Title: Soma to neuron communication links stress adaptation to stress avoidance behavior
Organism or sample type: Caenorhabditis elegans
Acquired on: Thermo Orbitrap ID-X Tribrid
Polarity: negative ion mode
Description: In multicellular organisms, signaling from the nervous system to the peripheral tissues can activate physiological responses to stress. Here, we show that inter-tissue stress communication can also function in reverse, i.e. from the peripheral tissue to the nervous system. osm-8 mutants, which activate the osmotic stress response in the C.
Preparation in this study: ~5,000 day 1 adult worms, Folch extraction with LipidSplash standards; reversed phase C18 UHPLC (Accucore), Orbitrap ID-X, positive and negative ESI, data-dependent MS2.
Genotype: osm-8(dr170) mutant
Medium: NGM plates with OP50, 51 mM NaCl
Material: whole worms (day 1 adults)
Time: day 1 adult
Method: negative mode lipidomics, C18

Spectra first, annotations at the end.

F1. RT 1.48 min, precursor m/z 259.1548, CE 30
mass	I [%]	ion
259.1546	44	C13H23O5- (precursor)
159.0627	22
99.0457	24	C5H7O2-
87.0086	100	C3H3O3-
59.0139	61	C2H3O2-
F2. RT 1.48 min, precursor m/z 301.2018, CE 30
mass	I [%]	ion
254.0271	17
139.1236	18
87.0087	20	C3H3O3-
59.0140	100	C2H3O2-
F3. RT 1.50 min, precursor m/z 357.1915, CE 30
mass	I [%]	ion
357.1902	32	C18H29O7- (precursor)
115.1091	24
87.0090	39	C3H3O3-
59.0139	100	C2H3O2-
54.0285	28
F4. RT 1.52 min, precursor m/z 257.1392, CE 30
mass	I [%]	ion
257.1396	81	C13H21O5- (precursor)
111.0453	33	C6H7O2-
87.0087	84	C3H3O3-
83.0504	100	C5H7O-
59.0139	47	C2H3O2-
57.0341	31	C3H5O-
51.0583	33
F5. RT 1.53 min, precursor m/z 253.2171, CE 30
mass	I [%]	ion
253.2183	100	C16H29O2- (precursor)
209.1553	39	C13H21O2- (C3H8 lost)
165.2134	13
94.9448	11
59.0001	11
F6. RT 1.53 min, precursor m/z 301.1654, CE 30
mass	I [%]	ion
168.2098	17
149.8648	17
112.1211	19
87.0091	27	C3H3O3-
59.0137	100	C2H3O2-
55.9722	15
F7. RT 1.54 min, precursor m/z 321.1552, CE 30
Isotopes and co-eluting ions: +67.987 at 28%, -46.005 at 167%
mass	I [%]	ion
247.2773	24
97.0662	25	C6H9O-
59.0139	100	C2H3O2-
57.0349	25	C3H5O-
F8. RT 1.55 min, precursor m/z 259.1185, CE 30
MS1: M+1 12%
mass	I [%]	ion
259.1193	100	C12H19O6- (precursor)
241.1085	4	C12H17O5- (H2O lost)
241.0718	4
215.0920	6	C10H15O5- (C2H4O lost)
201.0776	4	C9H13O5- (C3H6O lost)
199.0983	4	C10H15O4- (C2H4O2 lost)
155.0714	4	C8H11O3-
153.0919	9	C9H13O2-
145.0501	5	C6H9O4-
143.0713	18	C7H11O3-
127.0763	7	C7H11O2-
127.0398	9	C6H7O3-
125.0609	3
113.0607	12	C6H9O2-
111.0813	13	C7H11O-
111.0452	4
109.0658	4	C7H9O-
101.0240	5	C4H5O3-
99.0449	18	C5H7O2-
97.0656	10	C6H9O-
95.0500	6	C6H7O-
87.0452	6	C4H7O2-
87.0086	91	C3H3O3-
85.0296	4	C4H5O2-
83.0504	3
73.0294	13	C3H5O2-
59.0138	59	C2H3O2-
57.0345	15	C3H5O-
F9. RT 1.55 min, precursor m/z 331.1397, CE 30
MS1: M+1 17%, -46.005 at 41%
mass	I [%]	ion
271.1192	18	C13H19O6- (C2H4O2 lost)
97.0662	10	C6H9O-
87.0086	14	C3H3O3-
59.0138	100	C2H3O2-
57.0353	8	C3H5O-
F10. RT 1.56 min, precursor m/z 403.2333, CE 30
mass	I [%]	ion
150.8706	23
87.0087	29	C3H3O3-
86.8995	24
59.0137	100	C2H3O2-
F11. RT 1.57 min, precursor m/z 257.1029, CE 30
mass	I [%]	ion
257.1055	59	C12H17O6- (precursor)
155.0714	55	C8H11O3-
153.0923	32	C9H13O2-
97.0654	35	C6H9O-
87.0088	45	C3H3O3-
83.0502	100	C5H7O-
59.0141	41	C2H3O2-
57.0345	39	C3H5O-
F12. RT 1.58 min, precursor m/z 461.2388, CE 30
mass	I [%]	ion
361.1358	41
295.7612	19
183.9390	17
117.0657	16
87.0090	24	C3H3O3-
73.0297	18	C3H5O2-
72.1029	18
59.0137	100	C2H3O2-
F13. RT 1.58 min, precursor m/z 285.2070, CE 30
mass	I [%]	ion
285.2076	100	C16H29O4- (precursor)
238.1893	46
87.0088	71	C3H3O3-
59.0139	98	C2H3O2-
F14. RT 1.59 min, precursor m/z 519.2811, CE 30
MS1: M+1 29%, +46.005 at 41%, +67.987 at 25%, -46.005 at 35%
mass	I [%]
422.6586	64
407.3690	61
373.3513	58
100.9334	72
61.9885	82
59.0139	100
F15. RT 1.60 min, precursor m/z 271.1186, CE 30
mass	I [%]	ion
271.1192	100	C13H19O6- (precursor)
87.0090	52	C3H3O3-
59.0137	42	C2H3O2-
57.0344	43	C3H5O-
F16. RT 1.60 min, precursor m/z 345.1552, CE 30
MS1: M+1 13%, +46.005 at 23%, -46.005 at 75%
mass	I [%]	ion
345.1565	47	C16H25O8- (precursor)
209.8918	18
113.0607	24	C6H9O2-
87.0090	38	C3H3O3-
80.9766	18
70.0000	18
59.0139	100	C2H3O2-
57.0347	22	C3H5O-
F17. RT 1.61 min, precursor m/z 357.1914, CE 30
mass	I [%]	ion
300.3665	29
87.0090	34	C3H3O3-
59.0139	100	C2H3O2-
F18. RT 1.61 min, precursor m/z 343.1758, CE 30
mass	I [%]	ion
87.0086	27	C3H3O3-
81.0284	23
59.0139	100	C2H3O2-
53.0287	23
F19. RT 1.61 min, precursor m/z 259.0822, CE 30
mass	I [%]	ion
259.0846	37	C11H15O7- (precursor)
143.9125	17
143.0719	23	C7H11O3-
87.0089	100	C3H3O3-
59.0139	74	C2H3O2-
57.0347	18	C3H5O-
F20. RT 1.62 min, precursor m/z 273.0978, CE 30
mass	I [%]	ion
273.0984	100	C12H17O7- (precursor)
213.0775	59	C10H13O5- (C2H4O2 lost)
87.0451	18	C4H7O2-
87.0088	23	C3H3O3-
59.0139	70	C2H3O2-
F21. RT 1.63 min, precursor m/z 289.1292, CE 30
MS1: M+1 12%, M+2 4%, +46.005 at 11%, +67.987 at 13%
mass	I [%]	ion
289.1298	24	C13H21O7- (precursor)
113.0612	18	C6H9O2-
59.0138	100	C2H3O2-
57.8975	18
F22. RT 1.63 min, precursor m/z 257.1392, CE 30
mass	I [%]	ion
257.1398	98	C13H21O5- (precursor)
155.0716	29	C8H11O3-
87.0090	41	C3H3O3-
83.0503	100	C5H7O-
57.0346	32	C3H5O-

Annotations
F1 (259.1548): Composition C13H23O5-; not identified further.
F2 (301.2018): Composition C16H29O5-; not identified further.
F3 (357.1915): Composition C18H29O7-; not identified further.
F4 (257.1392): Composition C13H21O5-; not identified further.
F5 (253.2171): Composition C16H29O2-; not identified further.
F6 (301.1654): Composition C15H25O6-; not identified further.
F7 (321.1552): Composition C14H25O8-; not identified further.
F8 (259.1185): Composition C12H19O6-; not identified further.
F9 (331.1397): Composition C15H23O8-; not identified further.
F10 (403.2333): Composition C20H35O8-; not identified further.
F11 (257.1029): Composition C12H17O6-; not identified further.
F12 (461.2388): Composition C22H37O10-; not identified further.
F13 (285.2070): Composition C16H29O4-; not identified further.
F14 (519.2811): No annotation.
F15 (271.1186): Composition C13H19O6-; not identified further.
F16 (345.1552): Composition C16H25O8-; not identified further.
F17 (357.1914): Composition C18H29O7-; not identified further.
F18 (343.1758): Composition C17H27O7-; not identified further.
F19 (259.0822): Composition C11H15O7-; not identified further.
F20 (273.0978): Composition C12H17O7-; not identified further.
F21 (289.1292): Composition C13H21O7-; not identified further.
F22 (257.1392): Composition C13H21O5-; not identified further.
